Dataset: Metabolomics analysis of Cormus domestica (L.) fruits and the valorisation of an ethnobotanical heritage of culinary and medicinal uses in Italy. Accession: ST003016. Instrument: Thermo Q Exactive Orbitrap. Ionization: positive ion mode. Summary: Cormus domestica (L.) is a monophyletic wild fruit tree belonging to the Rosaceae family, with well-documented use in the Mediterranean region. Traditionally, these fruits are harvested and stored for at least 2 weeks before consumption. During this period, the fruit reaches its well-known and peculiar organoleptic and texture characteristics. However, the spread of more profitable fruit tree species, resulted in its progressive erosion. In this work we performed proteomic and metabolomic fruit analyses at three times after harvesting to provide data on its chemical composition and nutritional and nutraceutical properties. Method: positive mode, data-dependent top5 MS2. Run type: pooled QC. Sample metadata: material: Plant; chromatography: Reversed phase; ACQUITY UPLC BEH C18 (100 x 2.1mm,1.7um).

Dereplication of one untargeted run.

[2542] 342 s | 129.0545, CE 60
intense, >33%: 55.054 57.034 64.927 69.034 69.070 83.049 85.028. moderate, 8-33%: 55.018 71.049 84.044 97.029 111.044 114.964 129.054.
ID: Composition C6H9O3+; not identified further.
Fragment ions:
  m/z 129.054 C6H9O3+ precursor
  m/z 111.044 C6H7O2+ loss of H2O
  m/z 97.029 C5H5O2+ loss of CH4O
  m/z 85.028 C4H5O2+ loss of C2H4O
  m/z 83.049 C5H7O+ loss of CH2O2
  m/z 71.049 C4H7O+ loss of C2H2O2
  m/z 69.034 C4H5O+ loss of C2H4O2
  m/z 57.034 C3H5O+ loss of C3H4O2
  m/z 55.054 C4H7+ loss of C2H2O3
  m/z 55.018 C3H3O+ loss of C3H6O2
Candidates, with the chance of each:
  Isosorbide, OC1COC2C(O)COC12 as [M+H-H2O]+ (8%)
  2-ethynyloxolane-3,4-diol, C#CC1OCC(O)C1O as [M+H]+ (7%)
  2,3,3a,6a-tetrahydrofuro[3,2-b]furan-3-ol, OC1COC2C=COC12 as [M+H]+ (7%)
  none of these (78%)

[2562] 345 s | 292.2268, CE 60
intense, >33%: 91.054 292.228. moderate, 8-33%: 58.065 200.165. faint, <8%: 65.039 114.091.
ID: C18H30NO2+; most likely C18H30NO2 as [M]+. No structure assigned.
Fragment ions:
  m/z 292.228 C18H30NO2+ precursor
  m/z 200.165 C11H22NO2+ loss of C7H8
  m/z 114.091 C6H12NO+
  m/z 91.054 C7H7+
  m/z 65.039 C5H5+
  m/z 58.065 C3H8N+
Candidates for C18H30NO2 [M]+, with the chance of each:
  C[N+](C)(CCCCCCCCC(=O)O)Cc1ccccc1 (in silico) (13%)
  none of these (87%)

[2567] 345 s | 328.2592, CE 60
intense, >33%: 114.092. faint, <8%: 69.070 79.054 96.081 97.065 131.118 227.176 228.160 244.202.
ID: C17H34N3O3+; most likely C17H33N3O3 as [M+H]+. No structure assigned. Class: Fatty Acyls.
Fragment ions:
  m/z 227.176 C12H23N2O2+
  m/z 131.118 C6H15N2O+
  m/z 114.092 C6H12NO+
  m/z 96.081 C6H10N+
  m/z 79.054 C6H7+
  m/z 69.070 C5H9+
Candidates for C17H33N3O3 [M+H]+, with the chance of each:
  CCCCC(=O)NCCCCCC(=O)NCCCCCC(N)=O (in silico) (15%)
  none of these (85%)

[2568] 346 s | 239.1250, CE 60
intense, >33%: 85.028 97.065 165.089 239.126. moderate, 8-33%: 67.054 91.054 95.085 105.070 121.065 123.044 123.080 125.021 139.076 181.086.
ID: Composition C11H20NaO4+; not identified further. Another ion of the same compound would help confirm this.
Fragment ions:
  m/z 239.126 C11H20NaO4+ precursor
  m/z 165.089 C8H14NaO2+ loss of C3H6O2
  m/z 139.076 C8H11O2+
  m/z 125.021 C4H6NaO3+
  m/z 123.080 C8H11O+
  m/z 123.044 C7H7O2+
  m/z 121.065 C8H9O+
  m/z 105.070 C8H9+
  m/z 97.065 C6H9O+
  m/z 95.085 C7H11+
  m/z 91.054 C7H7+
  m/z 85.028 C4H5O2+
  m/z 67.054 C5H7+

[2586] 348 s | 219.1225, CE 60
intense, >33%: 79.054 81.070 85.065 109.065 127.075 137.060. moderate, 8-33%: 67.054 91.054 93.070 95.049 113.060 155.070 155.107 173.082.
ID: C10H19O5+; most likely C10H18O5 as [M+H]+. No structure assigned.
Fragment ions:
  m/z 173.082 C8H13O4+ loss of C2H6O
  m/z 155.107 C9H15O2+ loss of CH2O2 + H2O
  m/z 155.070 C8H11O3+ loss of C2H8O2
  m/z 137.060 C8H9O2+ loss of C2H10O3
  m/z 127.075 C7H11O2+ loss of C3H8O3
  m/z 113.060 C6H9O2+
  m/z 109.065 C7H9O+
  m/z 95.049 C6H7O+
  m/z 93.070 C7H9+
  m/z 91.054 C7H7+
  m/z 85.065 C5H9O+
  m/z 81.070 C6H9+
  m/z 79.054 C6H7+
  m/z 67.054 C5H7+

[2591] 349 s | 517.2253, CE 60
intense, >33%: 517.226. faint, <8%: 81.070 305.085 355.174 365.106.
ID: C22H38NaO12+; most likely C22H38O12 as [M+Na]+. No structure assigned.
Fragment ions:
  m/z 517.226 C22H38NaO12+ precursor
  m/z 365.106 C12H22NaO11+
  m/z 355.174 C16H28NaO7+
  m/z 305.085 C10H18NaO9+
  m/z 81.070 C6H9+

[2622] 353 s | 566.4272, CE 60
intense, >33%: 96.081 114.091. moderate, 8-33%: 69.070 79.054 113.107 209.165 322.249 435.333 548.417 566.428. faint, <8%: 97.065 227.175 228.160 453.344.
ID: Ion formula probably C30H56N5O5+. Class: Lactams.
Fragment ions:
  m/z 566.428 C30H56N5O5+ precursor
  m/z 548.417 C30H54N5O4+ loss of H2O
  m/z 435.333 C24H43N4O3+
  m/z 322.249 C18H32N3O2+
  m/z 228.160 C12H22NO3+
  m/z 209.165 C12H21N2O+
  m/z 114.091 C6H12NO+
  m/z 113.107 C6H13N2+
  m/z 96.081 C6H10N+
  m/z 79.054 C6H7+
  m/z 69.070 C5H9+

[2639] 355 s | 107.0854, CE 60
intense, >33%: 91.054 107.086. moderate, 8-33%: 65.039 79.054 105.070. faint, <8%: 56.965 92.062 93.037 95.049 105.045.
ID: Composition C8H11+; not identified further.
Fragment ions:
  m/z 107.086 C8H11+ precursor
  m/z 91.054 C7H7+ loss of CH4
  m/z 79.054 C6H7+ loss of C2H4
  m/z 65.039 C5H5+ loss of C3H6

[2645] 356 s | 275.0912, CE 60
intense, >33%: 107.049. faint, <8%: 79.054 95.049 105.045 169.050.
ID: Neutral formula C15H14O5 ([M+H]+); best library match phloretin, SMILES O=C(CCc1ccc(O)cc1)c1c(O)cc(O)cc1O. Class: Phenylpropanoids and polyketides / Linear 1,3-diarylpropanoids.
Fragment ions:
  m/z 169.050 C8H9O4+ (*CC(=O)c1c(O)cc(O)cc1O)
  m/z 107.049 C7H7O+ hydroxybenzyl
  m/z 79.054 C6H7+

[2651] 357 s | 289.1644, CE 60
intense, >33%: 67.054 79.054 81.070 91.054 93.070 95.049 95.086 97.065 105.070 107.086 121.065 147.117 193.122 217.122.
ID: C14H25O6+; most likely C14H24O6 as [M+H]+. No structure assigned.
Fragment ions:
  m/z 217.122 C14H17O2+ loss of H8O4
  m/z 193.122 C12H17O2+ loss of C2H8O4
  m/z 147.117 C11H15+
  m/z 121.065 C8H9O+
  m/z 107.086 C8H11+
  m/z 105.070 C8H9+
  m/z 97.065 C6H9O+
  m/z 95.086 C7H11+
  m/z 95.049 C6H7O+
  m/z 93.070 C7H9+
  m/z 91.054 C7H7+
  m/z 81.070 C6H9+
  m/z 79.054 C6H7+
  m/z 67.054 C5H7+
Candidates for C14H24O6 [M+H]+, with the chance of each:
  3,10-dihydroxy-4,9-dimethyldodec-6-enedioic acid, CC(CC=CCC(C)C(O)CC(=O)O)C(O)CC(=O)O (38%)
  none of these (62%)

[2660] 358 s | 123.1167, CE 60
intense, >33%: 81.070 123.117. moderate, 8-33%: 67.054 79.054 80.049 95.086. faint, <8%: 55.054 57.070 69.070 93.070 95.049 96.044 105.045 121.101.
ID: Composition C9H15+; not identified further.
Fragment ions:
  m/z 123.117 C9H15+ precursor
  m/z 95.086 C7H11+ loss of C2H4
  m/z 81.070 C6H9+ loss of C3H6
  m/z 79.054 C6H7+ loss of C3H8
  m/z 67.054 C5H7+ loss of C4H8
  m/z 57.070 C4H9+ loss of C5H6

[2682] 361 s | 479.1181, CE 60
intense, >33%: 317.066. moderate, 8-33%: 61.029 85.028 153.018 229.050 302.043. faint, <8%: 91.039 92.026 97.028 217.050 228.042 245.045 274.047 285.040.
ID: Neutral formula C22H22O12 ([M+H]+); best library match Isorhamnetin-3-O-glucoside, SMILES O(c1c(-c2ccc(O)c(OC)c2)oc2cc(O)cc(O)c2c1=O)C1OC(CO)C(O)C(O)C1O. Stereochemistry is not determined. Class: Phenylpropanoids and polyketides / Flavonoids.
Fragment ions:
  m/z 317.066 C16H13O7+
  m/z 302.043 C15H10O7+•
  m/z 285.040 C15H9O6+
  m/z 245.045 C13H9O5+
  m/z 229.050 C13H9O4+
  m/z 217.050 C12H9O4+
  m/z 153.018 C7H5O4+
  m/z 97.028 C5H5O2+
  m/z 91.039 C3H7O3+
  m/z 85.028 C4H5O2+
  m/z 61.029 C2H5O2+
